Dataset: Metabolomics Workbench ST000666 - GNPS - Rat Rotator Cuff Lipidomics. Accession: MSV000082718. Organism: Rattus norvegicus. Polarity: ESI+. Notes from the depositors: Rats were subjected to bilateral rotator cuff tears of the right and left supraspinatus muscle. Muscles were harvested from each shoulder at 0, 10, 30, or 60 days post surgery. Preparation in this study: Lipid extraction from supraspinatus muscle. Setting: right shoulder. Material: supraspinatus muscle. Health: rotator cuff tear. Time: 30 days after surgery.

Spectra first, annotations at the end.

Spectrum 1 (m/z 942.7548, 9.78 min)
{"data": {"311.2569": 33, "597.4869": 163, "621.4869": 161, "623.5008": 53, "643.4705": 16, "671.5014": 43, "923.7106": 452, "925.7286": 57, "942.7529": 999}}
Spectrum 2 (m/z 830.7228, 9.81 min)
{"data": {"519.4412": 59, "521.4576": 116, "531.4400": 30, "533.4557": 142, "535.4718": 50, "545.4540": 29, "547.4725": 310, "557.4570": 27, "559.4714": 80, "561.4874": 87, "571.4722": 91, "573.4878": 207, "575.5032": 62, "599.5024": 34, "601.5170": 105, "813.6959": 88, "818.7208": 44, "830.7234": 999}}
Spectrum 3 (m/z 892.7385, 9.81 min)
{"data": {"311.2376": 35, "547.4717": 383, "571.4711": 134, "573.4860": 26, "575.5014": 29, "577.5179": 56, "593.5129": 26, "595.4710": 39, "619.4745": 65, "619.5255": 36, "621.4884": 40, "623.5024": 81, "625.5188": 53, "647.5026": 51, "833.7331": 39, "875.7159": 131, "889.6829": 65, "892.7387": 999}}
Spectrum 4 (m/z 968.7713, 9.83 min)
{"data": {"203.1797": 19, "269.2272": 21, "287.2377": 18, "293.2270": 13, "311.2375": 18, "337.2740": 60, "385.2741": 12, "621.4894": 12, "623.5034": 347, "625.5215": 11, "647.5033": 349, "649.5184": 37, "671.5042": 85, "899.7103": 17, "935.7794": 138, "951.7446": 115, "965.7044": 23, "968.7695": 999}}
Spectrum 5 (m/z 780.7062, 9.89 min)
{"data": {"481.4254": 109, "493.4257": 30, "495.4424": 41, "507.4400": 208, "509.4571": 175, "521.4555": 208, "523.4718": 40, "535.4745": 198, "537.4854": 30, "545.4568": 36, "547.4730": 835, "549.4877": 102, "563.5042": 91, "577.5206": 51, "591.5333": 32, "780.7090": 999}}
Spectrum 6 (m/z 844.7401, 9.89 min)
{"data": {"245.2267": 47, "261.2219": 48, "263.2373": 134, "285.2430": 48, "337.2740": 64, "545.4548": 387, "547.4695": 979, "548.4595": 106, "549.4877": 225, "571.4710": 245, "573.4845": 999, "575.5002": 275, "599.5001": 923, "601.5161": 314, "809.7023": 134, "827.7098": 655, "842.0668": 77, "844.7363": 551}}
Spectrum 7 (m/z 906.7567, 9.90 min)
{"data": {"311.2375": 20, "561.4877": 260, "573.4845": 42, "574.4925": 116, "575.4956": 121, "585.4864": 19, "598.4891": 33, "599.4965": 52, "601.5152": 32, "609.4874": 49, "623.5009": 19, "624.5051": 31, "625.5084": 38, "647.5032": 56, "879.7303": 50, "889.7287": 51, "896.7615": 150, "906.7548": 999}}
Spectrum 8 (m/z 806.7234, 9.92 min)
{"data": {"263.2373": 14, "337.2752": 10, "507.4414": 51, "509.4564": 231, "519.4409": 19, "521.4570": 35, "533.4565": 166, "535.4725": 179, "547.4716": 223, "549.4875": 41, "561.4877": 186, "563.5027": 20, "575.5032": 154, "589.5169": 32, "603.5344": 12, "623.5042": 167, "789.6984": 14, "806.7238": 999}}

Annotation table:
1 (942.7548): Level 3: TG 58:11 | C61H96O6 | [M+NH4]+.
Assigned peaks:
  311.2569 C19H35O3+
  597.4869 C39H65O4+
  621.4869 C41H65O4+
  623.5008 C41H67O4+
  671.5014 C45H67O4+
  925.7286 C61H97O6+ loss of NH3
  942.7529 C61H100NO6+ precursor
2 (830.7228): Lipid: TG 49:4 (C52H92O6, [M+NH4]+). Only the total of carbons and double bonds is known.
Assigned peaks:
  519.4412 C33H59O4+
  521.4576 C33H61O4+
  531.4400 C34H59O4+
  533.4557 C34H61O4+
  535.4718 C34H63O4+
  545.4540 C35H61O4+
  547.4725 C35H63O4+
  557.4570 C36H61O4+
  559.4714 C36H63O4+
  561.4874 C36H65O4+
  571.4722 C37H63O4+
  573.4878 C37H65O4+
  575.5032 C37H67O4+
  599.5024 C39H67O4+
  601.5170 C39H69O4+
  813.6959 C52H93O6+ loss of NH3
  830.7234 C52H96NO6+ precursor
3 (892.7385): Level 3: TG 54:8 | C57H94O6 | [M+NH4]+.
Assigned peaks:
  311.2376 C22H31O+
  547.4717 C35H63O4+
  571.4711 C37H63O4+
  573.4860 C37H65O4+
  575.5014 C37H67O4+
  577.5179 C37H69O4+
  593.5129 C37H69O5+
  595.4710 C39H63O4+
  619.4745 C41H63O4+
  621.4884 C41H65O4+
  623.5024 C41H67O4+
  625.5188 C41H69O4+
  647.5026 C43H67O4+
  833.7331 C56H97O4+ loss of CHNO2
  875.7159 C57H95O6+ loss of NH3
  892.7387 C57H98NO6+ precursor
4 (968.7713): Level 3: TG 60:12 | C63H98O6 | [M+NH4]+.
Assigned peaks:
  203.1797 C15H23+
  269.2272 C20H29+
  287.2377 C20H31O+
  311.2375 C22H31O+
  337.2740 C21H37O3+
  623.5034 C41H67O4+
  647.5033 C43H67O4+
  649.5184 C43H69O4+
  671.5042 C45H67O4+
  899.7103 C59H95O6+ loss of C4H7N
  951.7446 C63H99O6+ loss of NH3
  968.7695 C63H102NO6+ precursor
5 (780.7062): Level 3: TG 45:1 | C48H90O6 | [M+NH4]+.
Assigned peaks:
  481.4254 C30H57O4+
  495.4424 C31H59O4+
  507.4400 C32H59O4+
  509.4571 C32H61O4+
  521.4555 C33H61O4+
  523.4718 C33H63O4+
  535.4745 C34H63O4+
  549.4877 C35H65O4+
  563.5042 C36H67O4+
  577.5206 C37H69O4+
  780.7090 C48H94NO6+ precursor
6 (844.7401): Level 3: TG 50:4 | C53H94O6 | [M+NH4]+.
Assigned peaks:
  245.2267 C18H29+
  261.2219 C18H29O+
  263.2373 C18H31O+
  285.2430 C17H33O3+
  337.2740 C21H37O3+
  545.4548 C35H61O4+
  547.4695 C35H63O4+
  549.4877 C35H65O4+
  571.4710 C37H63O4+
  573.4845 C37H65O4+
  575.5002 C37H67O4+
  599.5001 C39H67O4+
  601.5161 C39H69O4+
  809.7023 C53H93O5+ loss of H2O + NH3
  827.7098 C53H95O6+ loss of NH3
  844.7363 C53H98NO6+ precursor
7 (906.7567): [M+NH4]+ of TG 55:8, C58H96O6 (rule-based lipid annotation).
Assigned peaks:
  311.2375 C22H31O+
  561.4877 C36H65O4+
  573.4845 C37H65O4+
  574.4925 C37H66O4+•
  585.4864 C38H65O4+
  609.4874 C40H65O4+
  623.5009 C41H67O4+
  625.5084 C40H67NO4+•
  647.5032 C43H67O4+
  879.7303 C56H97NO6+•
  889.7287 C58H97O6+ loss of NH3
  906.7548 C58H100NO6+ precursor
8 (806.7234): Lipid: TG 47:2 (C50H92O6, [M+NH4]+).
Assigned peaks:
  263.2373 C18H31O+
  337.2752 C21H37O3+
  507.4414 C32H59O4+
  509.4564 C32H61O4+
  519.4409 C33H59O4+
  521.4570 C33H61O4+
  533.4565 C34H61O4+
  535.4725 C34H63O4+
  547.4716 C35H63O4+
  549.4875 C35H65O4+
  561.4877 C36H65O4+
  563.5027 C36H67O4+
  575.5032 C37H67O4+
  589.5169 C38H69O4+
  603.5344 C39H71O4+
  789.6984 C50H93O6+ loss of NH3
  806.7238 C50H96NO6+ precursor
